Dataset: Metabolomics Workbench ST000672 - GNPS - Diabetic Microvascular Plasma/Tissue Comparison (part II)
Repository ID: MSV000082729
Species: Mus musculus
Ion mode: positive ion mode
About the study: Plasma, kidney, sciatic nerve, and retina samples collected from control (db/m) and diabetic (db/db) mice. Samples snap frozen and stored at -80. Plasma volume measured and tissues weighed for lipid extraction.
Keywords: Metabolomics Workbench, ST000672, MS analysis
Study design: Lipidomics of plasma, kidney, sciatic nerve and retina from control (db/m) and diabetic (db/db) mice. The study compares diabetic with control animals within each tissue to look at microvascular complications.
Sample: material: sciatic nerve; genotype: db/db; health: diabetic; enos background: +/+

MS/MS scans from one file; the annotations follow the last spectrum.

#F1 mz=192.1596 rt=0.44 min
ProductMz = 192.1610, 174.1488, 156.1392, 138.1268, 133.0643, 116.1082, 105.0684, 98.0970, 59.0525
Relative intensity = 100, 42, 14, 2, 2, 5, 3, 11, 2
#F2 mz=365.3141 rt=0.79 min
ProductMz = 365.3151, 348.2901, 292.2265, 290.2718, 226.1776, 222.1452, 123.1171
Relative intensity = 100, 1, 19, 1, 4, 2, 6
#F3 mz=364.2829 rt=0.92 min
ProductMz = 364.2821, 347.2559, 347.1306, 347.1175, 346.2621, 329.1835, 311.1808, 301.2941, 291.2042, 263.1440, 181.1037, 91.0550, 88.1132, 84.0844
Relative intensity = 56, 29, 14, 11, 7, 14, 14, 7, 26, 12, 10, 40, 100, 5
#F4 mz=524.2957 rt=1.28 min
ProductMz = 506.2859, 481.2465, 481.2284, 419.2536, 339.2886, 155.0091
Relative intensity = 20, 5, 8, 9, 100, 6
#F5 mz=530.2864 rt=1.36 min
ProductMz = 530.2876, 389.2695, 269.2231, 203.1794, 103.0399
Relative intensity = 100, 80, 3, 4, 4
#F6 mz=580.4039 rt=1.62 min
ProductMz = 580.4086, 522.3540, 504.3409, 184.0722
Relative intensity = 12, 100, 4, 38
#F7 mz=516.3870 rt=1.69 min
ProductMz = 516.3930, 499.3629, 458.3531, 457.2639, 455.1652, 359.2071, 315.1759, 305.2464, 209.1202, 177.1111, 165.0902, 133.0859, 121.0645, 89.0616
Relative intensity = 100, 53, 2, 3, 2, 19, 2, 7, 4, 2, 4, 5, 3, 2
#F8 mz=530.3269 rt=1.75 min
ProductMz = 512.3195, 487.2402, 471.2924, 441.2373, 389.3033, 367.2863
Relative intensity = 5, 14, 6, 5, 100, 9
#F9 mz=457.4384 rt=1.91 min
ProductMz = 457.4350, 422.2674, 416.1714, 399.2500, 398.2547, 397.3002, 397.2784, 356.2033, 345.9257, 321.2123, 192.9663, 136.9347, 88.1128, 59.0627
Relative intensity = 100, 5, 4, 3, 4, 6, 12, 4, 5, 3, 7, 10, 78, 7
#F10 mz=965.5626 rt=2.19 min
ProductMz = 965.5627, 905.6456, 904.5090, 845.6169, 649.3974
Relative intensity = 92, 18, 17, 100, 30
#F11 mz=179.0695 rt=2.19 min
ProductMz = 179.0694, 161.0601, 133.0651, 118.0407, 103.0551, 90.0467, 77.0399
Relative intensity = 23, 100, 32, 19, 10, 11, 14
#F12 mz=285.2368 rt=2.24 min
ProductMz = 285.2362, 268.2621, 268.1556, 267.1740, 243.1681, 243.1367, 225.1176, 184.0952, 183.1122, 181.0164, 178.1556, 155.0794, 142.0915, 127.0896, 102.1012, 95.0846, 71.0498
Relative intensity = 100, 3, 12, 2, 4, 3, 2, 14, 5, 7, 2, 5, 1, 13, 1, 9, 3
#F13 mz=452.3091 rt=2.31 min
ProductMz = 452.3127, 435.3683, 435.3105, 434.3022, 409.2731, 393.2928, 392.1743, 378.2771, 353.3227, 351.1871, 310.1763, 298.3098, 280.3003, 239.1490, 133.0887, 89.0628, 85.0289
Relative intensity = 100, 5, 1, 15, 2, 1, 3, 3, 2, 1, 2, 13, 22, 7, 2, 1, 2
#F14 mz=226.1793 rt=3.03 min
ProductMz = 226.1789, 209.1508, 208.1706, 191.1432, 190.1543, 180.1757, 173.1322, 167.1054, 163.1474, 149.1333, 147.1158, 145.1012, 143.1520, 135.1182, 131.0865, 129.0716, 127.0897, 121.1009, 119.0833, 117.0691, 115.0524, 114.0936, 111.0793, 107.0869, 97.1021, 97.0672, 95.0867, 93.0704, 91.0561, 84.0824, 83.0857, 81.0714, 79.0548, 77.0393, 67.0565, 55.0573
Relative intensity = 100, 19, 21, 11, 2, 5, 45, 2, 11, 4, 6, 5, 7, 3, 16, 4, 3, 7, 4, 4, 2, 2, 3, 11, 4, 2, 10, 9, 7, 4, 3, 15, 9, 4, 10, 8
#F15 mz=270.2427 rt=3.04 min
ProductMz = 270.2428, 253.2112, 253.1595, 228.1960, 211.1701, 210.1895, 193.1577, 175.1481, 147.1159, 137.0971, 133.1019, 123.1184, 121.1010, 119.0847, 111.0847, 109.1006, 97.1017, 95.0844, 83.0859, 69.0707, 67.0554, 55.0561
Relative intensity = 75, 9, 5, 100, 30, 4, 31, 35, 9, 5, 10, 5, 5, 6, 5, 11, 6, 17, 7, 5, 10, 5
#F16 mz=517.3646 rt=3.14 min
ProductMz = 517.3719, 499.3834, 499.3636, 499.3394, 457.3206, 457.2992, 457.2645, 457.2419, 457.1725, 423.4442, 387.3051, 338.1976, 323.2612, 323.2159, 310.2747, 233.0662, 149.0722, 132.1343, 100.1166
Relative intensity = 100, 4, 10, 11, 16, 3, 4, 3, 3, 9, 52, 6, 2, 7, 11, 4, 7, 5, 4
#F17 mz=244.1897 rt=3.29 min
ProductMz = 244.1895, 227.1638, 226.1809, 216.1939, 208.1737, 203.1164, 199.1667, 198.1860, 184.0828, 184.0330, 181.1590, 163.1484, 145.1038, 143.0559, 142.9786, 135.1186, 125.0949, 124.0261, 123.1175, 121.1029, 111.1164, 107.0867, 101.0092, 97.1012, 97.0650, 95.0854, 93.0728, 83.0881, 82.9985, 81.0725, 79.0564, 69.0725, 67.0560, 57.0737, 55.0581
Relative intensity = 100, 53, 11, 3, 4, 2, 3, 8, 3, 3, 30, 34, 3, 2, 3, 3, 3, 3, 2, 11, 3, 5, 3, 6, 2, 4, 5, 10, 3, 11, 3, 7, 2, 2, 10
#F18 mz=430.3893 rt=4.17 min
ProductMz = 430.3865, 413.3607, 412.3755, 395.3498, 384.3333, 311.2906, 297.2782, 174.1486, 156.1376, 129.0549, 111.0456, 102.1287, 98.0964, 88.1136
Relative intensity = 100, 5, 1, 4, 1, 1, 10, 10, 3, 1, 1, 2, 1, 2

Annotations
F1 (192.1596): C9H21NO3, seen as [M+H]+. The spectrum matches Triisopropanolamine, CC(O)CN(CC(C)O)CC(C)O (MSI level 2).
Peak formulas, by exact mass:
- 98.0970 C6H12N+
- 138.1268 C9H16N+
- 156.1392 C9H18NO+
- 174.1488 C9H20NO2+
- 192.1610 precursor
F2 (365.3141): C22H41N2O2+; most likely C22H40N2O2 as [M+H]+. No structure assigned.
Possible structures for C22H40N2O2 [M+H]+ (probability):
- CCC(C)(CC)C1C(=O)N(C2CC(C)(C)NC(C)(C)C2)C(=O)C1C(C)C 6%
- CCCCCCCCCC1CC(=O)N(C2CC(C)(C)NC(C)(C)C2)C1=O (in silico) 4%
- something else 90%
Peak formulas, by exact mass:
- 123.1171 C9H15+
- 292.2265 C18H30NO2+
- 348.2901 C22H38NO2+
- 365.3151 precursor
F3 (364.2829): The ion is C22H38NO3+.
Peak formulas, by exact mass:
- 88.1132 C5H14N+
- 91.0550 C7H7+
- 364.2821 precursor
F4 (524.2957): [M+H]+ of C24H46NO9P. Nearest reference: LPS 18:1; the fit is partial. Double-bond position and branching are not determined.
Peak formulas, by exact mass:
- 339.2886 C21H39O3+
- 419.2536 C21H40O6P+
- 506.2859 C24H45NO8P+
F5 (530.2864): The ion is C26H45NO8P+.
Peak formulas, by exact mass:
- 103.0399 C4H7O3+
- 203.1794 C15H23+
- 389.2695 C24H37O4+
- 530.2876 precursor
F6 (580.4039): Not annotated.
F7 (516.3870): C28H54NO7+; most likely C28H50O7 as [M+NH4]+. No structure assigned.
Possible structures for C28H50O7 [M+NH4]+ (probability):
- CCCCCCCCCCc1ccc(OCCOCCOCCOCCOCCOCCO)cc1 19%
- something else 81%
Peak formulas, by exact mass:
- 121.0645 C8H9O+
- 165.0902 C10H13O2+
- 359.2071 C18H31O7+
- 499.3629 C28H51O7+
- 516.3930 precursor
F8 (530.3269): The ion is C27H49NO7P+.
Peak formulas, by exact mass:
- 367.2863 C22H39O4+
- 389.3033 C25H41O3+
F9 (457.4384): No annotation.
F10 (965.5626): No confident match or formula.
F11 (179.0695): C10H10O3, seen as [M+H]+. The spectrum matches 4-Methoxycinnamic acid, COc1ccc(C=CC(=O)O)cc1 (MSI level 2). A positional isomer or stereoisomer could give the same spectrum.
Peak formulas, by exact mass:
- 90.0467 C7H6+•
- 103.0551 C8H7+
- 118.0407 C8H6O+•
- 133.0651 C9H9O+
- 161.0601 C10H9O2+
- 179.0694 precursor
F12 (285.2368): Unknown.
F13 (452.3091): Lipid LPE O-17:1 (C22H46NO6P, [M+H]+); chains and positions are not fixed.
Peak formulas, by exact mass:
- 85.0289 C4H5O2+
- 280.3003 C19H38N+
- 298.3098 C19H40NO+
- 310.1763 C13H29NO5P+
- 378.2771 C19H41NO4P+
- 409.2731 C20H42O6P+
- 434.3022 C22H45NO5P+
- 452.3127 precursor
F14 (226.1793): The ion is C13H24NO2+.
Peak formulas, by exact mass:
- 77.0393 C6H5+
- 79.0548 C6H7+
- 83.0857 C6H11+
- 93.0704 C7H9+
- 95.0867 C7H11+
- 97.1021 C7H13+
- 117.0691 C9H9+
- 121.1009 C9H13+
- 131.0865 C10H11+
- 145.1012 C11H13+
- 149.1333 C11H17+
- 163.1474 C12H19+
- 173.1322 C13H17+
- 180.1757 C12H22N+
- 191.1432 C13H19O+
- 208.1706 C13H22NO+
- 226.1789 precursor
F15 (270.2427): The ion is C16H32NO2+.
Peak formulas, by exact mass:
- 67.0554 C5H7+
- 69.0707 C5H9+
- 83.0859 C6H11+
- 97.1017 C7H13+
- 109.1006 C8H13+
- 119.0847 C9H11+
- 121.1010 C9H13+
- 133.1019 C10H13+
- 137.0971 C9H13O+
- 147.1159 C11H15+
- 175.1481 C13H19+
- 193.1577 C13H21O+
- 211.1701 C13H23O2+
- 228.1960 C13H26NO2+
- 270.2428 precursor
F16 (517.3646): No confident match or formula.
F17 (244.1897): The ion is C13H26NO3+.
Possible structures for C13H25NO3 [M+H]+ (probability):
- 13-amino-13-oxotridecanoic acid, NC(=O)CCCCCCCCCCCC(=O)O (in silico) 11%
- something else 89%
Peak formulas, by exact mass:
- 95.0854 C7H11+
- 97.0650 C6H9O+
- 97.1012 C7H13+
- 107.0867 C8H11+
- 111.1164 C8H15+
- 123.1175 C9H15+
- 163.1484 C12H19+
- 181.1590 C12H21O+
- 198.1860 C12H24NO+
- 226.1809 C13H24NO2+
- 227.1638 C13H23O3+
- 244.1895 precursor
F18 (430.3893): The ion is C25H52NO4+. Class: Fatty Acyls.
Peak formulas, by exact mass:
- 98.0964 C6H12N+
- 102.1287 C6H16N+
- 129.0549 C6H9O3+
- 156.1376 C9H18NO+
- 174.1486 C9H20NO2+
- 297.2782 C19H37O2+
- 395.3498 C25H47O3+
- 413.3607 C25H49O4+
- 430.3865 precursor
